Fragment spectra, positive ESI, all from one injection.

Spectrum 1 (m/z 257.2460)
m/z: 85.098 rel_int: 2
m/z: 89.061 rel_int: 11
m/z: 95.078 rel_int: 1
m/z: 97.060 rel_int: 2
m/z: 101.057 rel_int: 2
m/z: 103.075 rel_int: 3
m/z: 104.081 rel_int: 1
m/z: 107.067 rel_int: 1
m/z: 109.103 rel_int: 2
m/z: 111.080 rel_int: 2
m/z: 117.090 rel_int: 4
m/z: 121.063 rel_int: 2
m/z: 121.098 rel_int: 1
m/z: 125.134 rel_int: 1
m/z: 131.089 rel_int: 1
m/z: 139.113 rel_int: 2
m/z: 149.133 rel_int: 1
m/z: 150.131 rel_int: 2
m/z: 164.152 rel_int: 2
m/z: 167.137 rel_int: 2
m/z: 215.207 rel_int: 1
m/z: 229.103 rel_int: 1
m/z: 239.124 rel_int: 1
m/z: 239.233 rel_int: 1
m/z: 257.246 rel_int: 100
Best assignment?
Likely formula C16H32O2 ([M+H]+, ion C16H33O2+). Class: Fatty Acyls. Estimated probability 0.92. It comes off at 457 s.
Chance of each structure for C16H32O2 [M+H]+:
  Methyl pentadecanoate, CCCCCCCCCCCCCCC(=O)OC, p=0.08
  Palmitic acid, CCCCCCCCCCCCCCCC(=O)O, p=0.08
  Ethyl myristate, CCCCCCCCCCCCCC(=O)OCC, p=0.07
  something else, p=0.77

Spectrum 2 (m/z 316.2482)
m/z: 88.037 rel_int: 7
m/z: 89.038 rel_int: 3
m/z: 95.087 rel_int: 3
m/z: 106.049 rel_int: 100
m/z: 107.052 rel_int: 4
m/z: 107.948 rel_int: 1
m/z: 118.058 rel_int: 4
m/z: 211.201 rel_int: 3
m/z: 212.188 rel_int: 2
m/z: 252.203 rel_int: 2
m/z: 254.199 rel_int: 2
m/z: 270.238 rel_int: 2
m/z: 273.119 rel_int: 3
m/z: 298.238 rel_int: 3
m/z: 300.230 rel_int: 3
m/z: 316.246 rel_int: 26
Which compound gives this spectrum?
C17H33NO4, [M+H]+, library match (level 2). SMILES C(O)C(NC(=O)CCCCCCCCCCCCC)C(=O)O Chain, branch and double-bond positions are not determined. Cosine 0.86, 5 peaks. It comes off at 350 s.

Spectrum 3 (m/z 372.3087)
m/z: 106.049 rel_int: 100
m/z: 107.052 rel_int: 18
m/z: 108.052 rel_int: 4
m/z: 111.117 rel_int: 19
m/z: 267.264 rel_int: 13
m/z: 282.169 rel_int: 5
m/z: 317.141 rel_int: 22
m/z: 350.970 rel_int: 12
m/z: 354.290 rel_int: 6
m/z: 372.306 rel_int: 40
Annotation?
The ion is C21H42NO4+. Class: Carboxylic acids and derivatives. Estimated probability 0.97. It comes off at 428 s.

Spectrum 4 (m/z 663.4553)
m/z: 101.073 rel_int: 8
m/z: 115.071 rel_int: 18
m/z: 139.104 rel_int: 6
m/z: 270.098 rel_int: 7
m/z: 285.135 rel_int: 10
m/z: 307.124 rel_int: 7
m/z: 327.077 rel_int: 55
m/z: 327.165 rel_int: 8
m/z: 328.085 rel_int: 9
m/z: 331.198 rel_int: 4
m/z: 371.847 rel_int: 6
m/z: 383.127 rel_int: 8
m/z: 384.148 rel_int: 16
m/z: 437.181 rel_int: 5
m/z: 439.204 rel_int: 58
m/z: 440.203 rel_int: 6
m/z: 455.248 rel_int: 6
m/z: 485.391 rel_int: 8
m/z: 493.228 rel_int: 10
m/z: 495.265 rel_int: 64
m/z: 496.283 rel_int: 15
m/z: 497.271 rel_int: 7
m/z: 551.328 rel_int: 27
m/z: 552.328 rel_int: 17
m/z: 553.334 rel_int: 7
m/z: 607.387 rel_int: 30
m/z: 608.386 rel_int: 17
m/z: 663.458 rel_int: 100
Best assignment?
The ion is C42H64O4P+. Class: Organic phosphoric acids and derivatives. Estimated probability 0.95. It comes off at 555 s.

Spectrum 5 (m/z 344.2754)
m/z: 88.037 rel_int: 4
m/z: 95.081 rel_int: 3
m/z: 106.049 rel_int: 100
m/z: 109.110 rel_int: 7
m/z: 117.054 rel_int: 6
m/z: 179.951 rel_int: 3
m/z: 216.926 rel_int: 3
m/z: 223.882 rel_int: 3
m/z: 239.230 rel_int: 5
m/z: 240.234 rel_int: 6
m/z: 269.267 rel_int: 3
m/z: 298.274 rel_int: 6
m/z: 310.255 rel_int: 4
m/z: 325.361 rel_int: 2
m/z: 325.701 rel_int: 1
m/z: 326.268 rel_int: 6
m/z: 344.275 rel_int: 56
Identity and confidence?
The ion is C19H38NO4+. Class: Carboxylic acids and derivatives. Estimated probability 1.00. It comes off at 389 s.

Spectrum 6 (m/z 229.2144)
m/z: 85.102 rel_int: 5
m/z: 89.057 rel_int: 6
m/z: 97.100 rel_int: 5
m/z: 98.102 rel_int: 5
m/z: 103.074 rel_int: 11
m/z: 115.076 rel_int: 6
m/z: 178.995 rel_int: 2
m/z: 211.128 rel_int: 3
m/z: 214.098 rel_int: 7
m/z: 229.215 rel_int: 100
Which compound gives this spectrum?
The ion is C14H29O2+. Estimated probability 0.97. It comes off at 420 s.

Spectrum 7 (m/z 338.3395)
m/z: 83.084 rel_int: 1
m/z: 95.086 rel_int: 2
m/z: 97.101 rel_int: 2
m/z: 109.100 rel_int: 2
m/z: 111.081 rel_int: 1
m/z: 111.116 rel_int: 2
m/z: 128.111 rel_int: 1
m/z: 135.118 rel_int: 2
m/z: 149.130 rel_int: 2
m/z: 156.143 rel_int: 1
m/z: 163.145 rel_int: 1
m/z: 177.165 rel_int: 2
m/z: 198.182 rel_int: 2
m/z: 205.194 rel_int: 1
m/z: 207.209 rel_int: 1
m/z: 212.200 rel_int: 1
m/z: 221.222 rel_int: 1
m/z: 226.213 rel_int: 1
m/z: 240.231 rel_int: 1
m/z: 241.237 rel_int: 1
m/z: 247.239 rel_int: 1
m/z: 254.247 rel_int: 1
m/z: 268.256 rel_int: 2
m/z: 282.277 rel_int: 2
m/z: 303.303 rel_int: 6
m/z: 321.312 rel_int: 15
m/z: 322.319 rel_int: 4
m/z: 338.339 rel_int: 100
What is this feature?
Likely formula C22H43NO ([M+H]+, ion C22H44NO+). Class: Fatty Acyls. Estimated probability 0.95. It comes off at 505 s.

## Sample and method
Organism or sample type: Staphylococcus aureus
Acquired on: maXis
Clinical group: atopic dermatitis
Extract: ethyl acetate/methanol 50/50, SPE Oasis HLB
Material: bacterial isolate extract
Dataset: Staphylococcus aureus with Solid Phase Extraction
